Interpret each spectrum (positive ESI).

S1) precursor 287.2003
69.0703 = 58 C5H9+ / 81.0701 = 106 C6H9+ / 95.0856 = 168 C7H11+ / 105.0701 = 112 C8H9+ / 107.0857 = 144 C8H11+ / 109.1014 = 113 C8H13+ / 119.0856 = 93 C9H11+ / 121.1012 = 92 C9H13+ / 133.1013 = 173 C10H13+ / 145.1013 = 95 C11H13+ / 147.1168 = 144 C11H15+ / 149.1326 = 87 C11H17+ / 159.1166 = 184 C12H15+ / 171.1168 = 191 C13H15+ / 173.1325 = 145 C13H17+ / 175.1482 = 50 C13H19+ / 185.1330 = 216 C14H17+ / 199.1479 = 146 C15H19+ / 213.1637 = 56 C16H21+ / 241.1952 = 663 C18H25+ / 269.1904 = 209 C19H25O+ / 287.2003 = 999 C19H27O2+ precursor
Assignment: Ion formula C19H27O2+; adduct and structure open. Confidence 1.00. Eluted at 4.4 min.

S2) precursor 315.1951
81.0700 = 30 / 95.0856 = 48 C7H11+ / 145.1011 = 27 / 149.0960 = 30 / 157.1013 = 37 / 169.1012 = 26 / 175.1118 = 104 C12H15O+ / 181.1011 = 39 / 183.1169 = 38 / 189.1274 = 58 C13H17O+ / 195.1169 = 270 C15H15+ / 209.1326 = 55 C16H17+ / 213.1275 = 79 C15H17O+ / 223.1482 = 45 C17H19+ / 227.1434 = 22 / 251.1794 = 539 C19H23+ / 252.1827 = 59 / 269.1899 = 999 C19H25O+ / 270.1933 = 102 / 279.1742 = 41 C20H23O+ / 297.1846 = 113 C20H25O2+ / 315.1957 = 140 C20H27O3+ precursor
Assignment: Ion formula C20H27O3+; adduct and structure open. Class: Prenol lipids. Confidence 1.00. Eluted at 4.4 min.

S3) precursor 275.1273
69.0702 = 15 C5H9+ / 81.0700 = 16 C6H9+ / 95.0494 = 14 C6H7O+ / 95.0855 = 27 C7H11+ / 97.0650 = 13 C6H9O+ / 105.0699 = 33 C8H9+ / 107.0854 = 12 C8H11+ / 121.1013 = 21 C9H13+ / 133.0648 = 142 C9H9O+ / 149.0599 = 29 C9H9O2+ / 151.0754 = 99 C9H11O2+ / 159.1170 = 20 C12H15+ / 161.0598 = 46 C10H9O2+ / 162.0676 = 61 C10H10O2+• / 173.1326 = 19 C13H17+ / 179.0703 = 101 C10H11O3+ / 187.1119 = 16 C13H15O+ / 201.1275 = 13 C14H17O+ / 229.1232 = 13 C15H17O2+ / 229.1950 = 21 / 257.1174 = 43 C16H17O3+ / 275.1276 = 999 C16H19O4+ precursor
Assignment: Ion formula C16H19O4+; adduct and structure open. Confidence 1.00. Eluted at 4.5 min.

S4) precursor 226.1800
55.0547 = 98 C4H7+ / 67.0547 = 58 C5H7+ / 69.0703 = 63 C5H9+ / 71.0860 = 96 C5H11+ / 81.0700 = 286 C6H9+ / 83.0856 = 233 C6H11+ / 90.9766 = 139 / 93.0699 = 152 C7H9+ / 95.0856 = 159 C7H11+ / 97.0648 = 55 C6H9O+ / 97.1012 = 98 C7H13+ / 107.0855 = 193 C8H11+ / 111.0803 = 100 C7H11O+ / 121.1011 = 192 C9H13+ / 163.1486 = 314 C12H19+ / 173.1328 = 101 / 180.1748 = 645 C12H22N+ / 181.1588 = 109 C12H21O+ / 190.1587 = 54 / 198.1843 = 53 / 208.1689 = 205 / 226.1803 = 999 C13H24NO2+ precursor
Assignment: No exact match. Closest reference: FA 13:1;O2 ([M+H-H2O]+ 227.1642), shifted by -0.9840 (+HN -O). (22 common, 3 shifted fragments) Ion formula C13H24NO2+. Probably O replaced by NH (such as acid to amide); the site is not known. Treat the relationship as a lead only. Eluted at 4.3 min.

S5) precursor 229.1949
53.9299 = 29 / 81.0700 = 160 C6H9+ / 91.0540 = 41 C7H7+ / 95.0856 = 180 C7H11+ / 105.0700 = 36 C8H9+ / 107.0859 = 49 C8H11+ / 107.8483 = 30 / 109.1013 = 65 C8H13+ / 119.0853 = 135 C9H11+ / 131.0859 = 46 C10H11+ / 133.1013 = 138 C10H13+ / 135.1166 = 45 C10H15+ / 147.1171 = 341 C11H15+ / 158.8258 = 37 / 159.1173 = 216 C12H15+ / 171.1169 = 45 C13H15+ / 173.1324 = 212 C13H17+ / 187.1477 = 47 C14H19+ / 211.1121 = 126 / 229.1954 = 999 C17H25+ precursor
Assignment: Ion formula C17H25+; adduct and structure open. Confidence 1.00. Eluted at 4.4 min.

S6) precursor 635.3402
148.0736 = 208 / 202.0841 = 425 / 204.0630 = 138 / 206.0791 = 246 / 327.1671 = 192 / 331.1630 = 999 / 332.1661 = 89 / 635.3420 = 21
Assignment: Unassigned. Eluted at 4.4 min.

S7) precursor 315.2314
81.0699 = 76 C6H9+ / 93.0700 = 72 C7H9+ / 95.0857 = 117 C7H11+ / 105.0699 = 67 C8H9+ / 107.0855 = 111 C8H11+ / 109.1014 = 68 C8H13+ / 119.0856 = 91 C9H11+ / 121.1011 = 78 C9H13+ / 131.0855 = 67 C10H11+ / 133.1013 = 70 C10H13+ / 135.1171 = 94 C10H15+ / 145.1012 = 91 C11H13+ / 147.1170 = 113 C11H15+ / 149.1325 = 82 C11H17+ / 159.1167 = 110 C12H15+ / 161.1323 = 65 C12H17+ / 253.1952 = 64 C19H25+ / 255.2124 = 62 / 269.1895 = 91 C19H25O+ / 279.2101 = 119 C21H27+ / 297.2207 = 223 C21H29O+ / 315.2311 = 999 C21H31O2+ precursor
Assignment: Ion formula C21H31O2+; adduct and structure open. Confidence 1.00. Eluted at 4.3 min.
Structure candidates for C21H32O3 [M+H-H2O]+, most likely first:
0.48 Alfaxalone, CC(=O)C1CCC2C3CCC4CC(O)CCC4(C)C3C(=O)CC12C
0.12 21-Hydroxypregnenolone, CC12CCC(O)CC1=CCC1C2CCC2(C)C(C(=O)CO)CCC12
0.05 17alpha-hydroxypregnenolone, CC(=O)C1(O)CCC2C3CC=C4CC(O)CCC4(C)C3CCC21C
0.04 CC12CCC3C(C(=O)CC4CCCCC43C)C1CCC2CC(=O)O
0.03 CC12OCC34CCC5C(CCC6CC(O)CCC65C)C3(CCC14)O2
0.28 other

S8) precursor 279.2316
67.0546 = 786 C5H7+ / 81.0701 = 999 C6H9+ / 83.0857 = 79 C6H11+ / 85.1013 = 84 C6H13+ / 93.0699 = 228 C7H9+ / 95.0856 = 854 C7H11+ / 99.0804 = 67 C6H11O+ / 107.0859 = 159 C8H11+ / 109.1014 = 399 C8H13+ / 113.0962 = 168 C7H13O+ / 121.1013 = 174 C9H13+ / 123.1170 = 337 C9H15+ / 133.1014 = 86 C10H13+ / 135.1168 = 179 C10H15+ / 137.1327 = 266 C10H17+ / 147.1167 = 82 C11H15+ / 151.1483 = 65 C11H19+ / 173.1331 = 101 / 187.1486 = 88 / 195.1182 = 81 / 261.2210 = 75 C18H29O+ / 279.2324 = 619 C18H31O2+ precursor
Assignment: Ion formula C18H31O2+; adduct and structure open. Class: Fatty Acyls. Confidence 1.00. Eluted at 4.5 min.

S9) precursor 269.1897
81.0700 = 106 C6H9+ / 95.0855 = 129 C7H11+ / 129.0699 = 58 C10H9+ / 155.0856 = 63 C12H11+ / 157.1011 = 68 C12H13+ / 169.1012 = 88 C13H13+ / 175.1118 = 202 C12H15O+ / 181.1014 = 161 C14H13+ / 183.1169 = 100 C14H15+ / 187.1118 = 63 C13H15O+ / 189.1275 = 125 C13H17O+ / 195.1169 = 825 C15H15+ / 196.1209 = 72 / 199.1116 = 74 C14H15O+ / 209.1170 = 159 / 209.1329 = 159 C16H17+ / 213.1273 = 187 C15H17O+ / 223.1486 = 160 C17H19+ / 227.1431 = 88 C16H19O+ / 251.1796 = 771 C19H23+ / 252.1823 = 82 / 269.1900 = 999 C19H25O+ precursor
Assignment: Ion formula C19H25O+; adduct and structure open. Confidence 1.00. Eluted at 4.4 min.

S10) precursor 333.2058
81.0700 = 170 C6H9+ / 93.0700 = 202 C7H9+ / 95.0856 = 194 C7H11+ / 107.0856 = 275 C8H11+ / 109.1012 = 156 C8H13+ / 121.1012 = 310 C9H13+ / 133.1010 = 135 C10H13+ / 135.0804 = 153 C9H11O+ / 135.1168 = 167 C10H15+ / 147.1173 = 212 C11H15+ / 149.1326 = 179 C11H17+ / 159.1169 = 189 C12H15+ / 161.0962 = 165 C11H13O+ / 161.1326 = 178 C12H17+ / 241.1956 = 210 C18H25+ / 251.1796 = 350 C19H23+ / 269.1901 = 763 C19H25O+ / 287.2007 = 231 C19H27O2+ / 297.1850 = 155 C20H25O2+ / 315.1956 = 548 C20H27O3+ / 315.2316 = 151 / 333.2058 = 999 C20H29O4+ precursor
Assignment: Likely formula C20H28O4 ([M+H]+, ion C20H29O4+). Confidence 0.91. Eluted at 4.4 min.

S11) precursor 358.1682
99.0440 = 86 C5H7O2+ / 133.1017 = 25 / 148.0884 = 27 / 199.1117 = 57 C14H15O+ / 215.1432 = 50 C15H19O+ / 225.1278 = 20 / 227.0739 = 217 C11H15O3S+ / 243.1381 = 741 C16H19O2+ / 244.1413 = 59 / 261.1485 = 999 C16H21O3+ / 262.1517 = 84 / 323.1308 = 42 C17H23O4S+ / 341.1420 = 327 C17H25O5S+ / 342.1449 = 34
Assignment: Ion formula C17H28NO5S+; adduct and structure open. Confidence 0.97. Eluted at 4.4 min.

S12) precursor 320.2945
54.9260 = 33 / 58.0656 = 155 C3H8N+ / 68.9161 = 31 / 91.0543 = 411 C7H7+ / 95.0852 = 34 C7H11+ / 105.0704 = 33 C8H9+ / 119.0855 = 47 C9H11+ / 131.0861 = 37 C10H11+ / 135.1170 = 46 C10H15+ / 228.2324 = 274 C14H30NO+ / 291.0425 = 37 / 320.2942 = 999 C21H38NO+ precursor
Assignment: Likely formula C21H38NO ([M]+, ion C21H38NO+). Class: Benzene and substituted derivatives. Confidence 0.91. Eluted at 4.4 min.
Structure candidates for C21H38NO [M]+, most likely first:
0.48 benzyl-(12-hydroxydodecyl)-dimethylazanium, C[N+](C)(CCCCCCCCCCCCO)Cc1ccccc1
0.12 benzyl-(2-hydroxydodecyl)-dimethylazanium, CCCCCCCCCCC(O)C[N+](C)(C)Cc1ccccc1
0.10 benzyl-(11-hydroxydodecyl)-dimethylazanium, CC(O)CCCCCCCCCC[N+](C)(C)Cc1ccccc1
0.30 other

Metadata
Organism: Rattus norvegicus
Mass spectrometer: Q Exactive
Preparation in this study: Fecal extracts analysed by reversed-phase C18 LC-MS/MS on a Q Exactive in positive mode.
Material: feces
Treatment: control diet
Setting: chronic disruption of rhythms
Study: ONR Primary - Rat - fecal
